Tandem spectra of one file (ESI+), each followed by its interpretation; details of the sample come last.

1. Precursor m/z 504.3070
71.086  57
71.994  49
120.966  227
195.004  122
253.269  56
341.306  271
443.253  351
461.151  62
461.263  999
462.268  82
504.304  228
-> [M+Na]+ of LPE 18:0, C23H48NO7P; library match, given at the level the spectrum supports. The spectrum gives chain length, not branching or attachment site. Class: lysophosphatidylethanolamine. It comes off at 409 s.
Peaks:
  195.004 = C3H9NaO6P+
  341.306 = C21H41O3+
  443.253 = C21H41NaO6P+
  461.263 = C21H43NaO7P+
  504.304 = C23H48NNaO7P+ precursor

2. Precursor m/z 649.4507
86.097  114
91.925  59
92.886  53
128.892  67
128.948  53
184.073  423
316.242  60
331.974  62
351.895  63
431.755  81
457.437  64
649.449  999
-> Unknown. It comes off at 416 s.

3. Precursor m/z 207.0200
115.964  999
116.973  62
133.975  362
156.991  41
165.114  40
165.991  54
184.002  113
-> Not annotated. It comes off at 439 s.

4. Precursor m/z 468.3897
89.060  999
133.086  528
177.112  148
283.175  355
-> C24H54NO7+; most likely C24H50O7 as [M+NH4]+. No structure assigned. Likely class: Organooxygen compounds. It comes off at 419 s.
Peaks:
  283.175 = C12H27O7+
Chance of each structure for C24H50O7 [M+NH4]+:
  Hexaethylene glycol monododecyl ether, CCCCCCCCCCCCOCCOCCOCCOCCOCCOCCO: 15%
  CCCCCCCCCCC(C)OCCOCCOCCOCCOCCOCCO (in silico): 5%
  CCCCCCCC(CCCC)OCCOCCOCCOCCOCCOCCO: 4%
  not listed: 76%

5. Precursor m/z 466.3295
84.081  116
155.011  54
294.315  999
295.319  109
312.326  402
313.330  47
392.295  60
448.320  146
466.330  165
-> C23H49NO6P+; most likely C23H48NO6P as [M+H]+. No structure assigned. Likely class: Glycerophospholipids. It comes off at 421 s.
Peaks:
  84.081 = C5H10N+
  155.011 = C3H8O5P+
  294.315 = C20H40N+
  312.326 = C20H42NO+
  448.320 = C23H47NO5P+
  466.330 = C23H49NO6P+ precursor
Chance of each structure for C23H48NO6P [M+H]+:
  CCCCCCCCC=CCCCCCCCCNCCOP(=O)(O)OCC(O)CO (in silico): 9%
  not listed: 91%

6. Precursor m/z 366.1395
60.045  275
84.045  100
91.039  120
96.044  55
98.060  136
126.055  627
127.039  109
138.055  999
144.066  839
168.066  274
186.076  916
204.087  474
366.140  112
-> Ion formula C14H24NO10+; adduct and structure open. Likely class: Organooxygen compounds. It comes off at 436 s.
Peaks:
  60.045 = C2H6NO+
  84.045 = C4H6NO+
  91.039 = C3H7O3+
  96.044 = C5H6NO+
  98.060 = C5H8NO+
  126.055 = C6H8NO2+
  127.039 = C6H7O3+
  138.055 = C7H8NO2+
  144.066 = C6H10NO3+
  168.066 = C8H10NO3+
  186.076 = C8H12NO4+
  204.087 = C8H14NO5+
  366.140 = C14H24NO10+ precursor

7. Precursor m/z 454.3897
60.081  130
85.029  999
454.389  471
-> Ion formula C27H52NO4+; adduct and structure open. Likely class: Fatty Acyls. It comes off at 438 s.
Peaks:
  60.081 = C3H10N+
  85.029 = C4H5O2+
  454.389 = C27H52NO4+ precursor

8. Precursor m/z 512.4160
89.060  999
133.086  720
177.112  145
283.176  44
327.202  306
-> C26H58NO8+; most likely C26H54O8 as [M+NH4]+. No structure assigned. Likely class: Organooxygen compounds. It comes off at 418 s.
Peaks:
  89.060 = C4H9O2+
  133.086 = C6H13O3+
  177.112 = C8H17O4+
  283.176 = C12H27O7+
  327.202 = C14H31O8+
Chance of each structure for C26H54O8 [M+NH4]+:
  Dodecylheptaglycol, CCCCCCCCCCCCOCCOCCOCCOCCOCCOCCOCCO: 30%
  CCCCCCCCCCC(C)OCCOCCOCCOCCOCCOCCOCCO (in silico): 5%
  not listed: 65%

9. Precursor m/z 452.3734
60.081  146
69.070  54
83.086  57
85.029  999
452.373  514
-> Ion formula C27H50NO4+; adduct and structure open. Likely class: Fatty Acyls. It comes off at 413 s.
Peaks:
  60.081 = C3H10N+
  69.070 = C5H9+
  83.086 = C6H11+
  85.029 = C4H5O2+
  452.373 = C27H50NO4+ precursor

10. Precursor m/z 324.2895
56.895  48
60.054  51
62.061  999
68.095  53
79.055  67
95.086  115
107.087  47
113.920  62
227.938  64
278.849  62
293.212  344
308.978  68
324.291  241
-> Level 3: NAE 18:2 | C20H37NO2 | [M+H]+. It comes off at 418 s.
Peaks:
  62.061 = C2H8NO+
  79.055 = C6H7+
  95.086 = C7H11+
  107.087 = C8H11+
  324.291 = C20H38NO2+ precursor

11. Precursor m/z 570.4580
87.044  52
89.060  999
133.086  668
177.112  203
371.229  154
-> C29H64NO9+; most likely C29H60O9 as [M+NH4]+. No structure assigned. Likely class: Organooxygen compounds. It comes off at 442 s.
Peaks:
  87.044 = C4H7O2+
  89.060 = C4H9O2+
  133.086 = C6H13O3+
  177.112 = C8H17O4+
  371.229 = C16H35O9+
Chance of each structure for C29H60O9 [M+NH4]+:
  CCCCCCCCCCCC(C)OCCOCCOCCOCCOCCOCCOCCOCCO: 26%
  CCCCCCCCCCCCCOCCOCCOCCOCCOCCOCCOCCOCCO: 14%
  CCCCCCCCCCC(CC)OCCOCCOCCOCCOCCOCCOCCOCCO (in silico): 4%
  CCCCCCC(CCCCCC)OCCOCCOCCOCCOCCOCCOCCOCCO (in silico): 3%
  not listed: 53%

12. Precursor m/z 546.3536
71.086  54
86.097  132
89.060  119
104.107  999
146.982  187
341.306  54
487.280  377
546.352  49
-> LPC 18:0, C26H54NO7P, [M+Na]+ (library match). (lysophosphatidylcholine). It comes off at 412 s.
Peaks:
  71.086 = C5H11+
  86.097 = C5H12N+
  104.107 = C5H14NO+
  146.982 = C2H5NaO4P+
  341.306 = C21H41O3+
  487.280 = C23H45NaO7P+
  546.352 = C26H54NNaO7P+ precursor

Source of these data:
Sample origin: Mus musculus
Mass spectrometer: Q Exactive
Preparation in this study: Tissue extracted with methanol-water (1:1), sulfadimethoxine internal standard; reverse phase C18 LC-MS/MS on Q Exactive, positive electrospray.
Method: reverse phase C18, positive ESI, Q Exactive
Extract: methanol-water (1:1)
Title: ABX 3D Mouse Plates 1-16
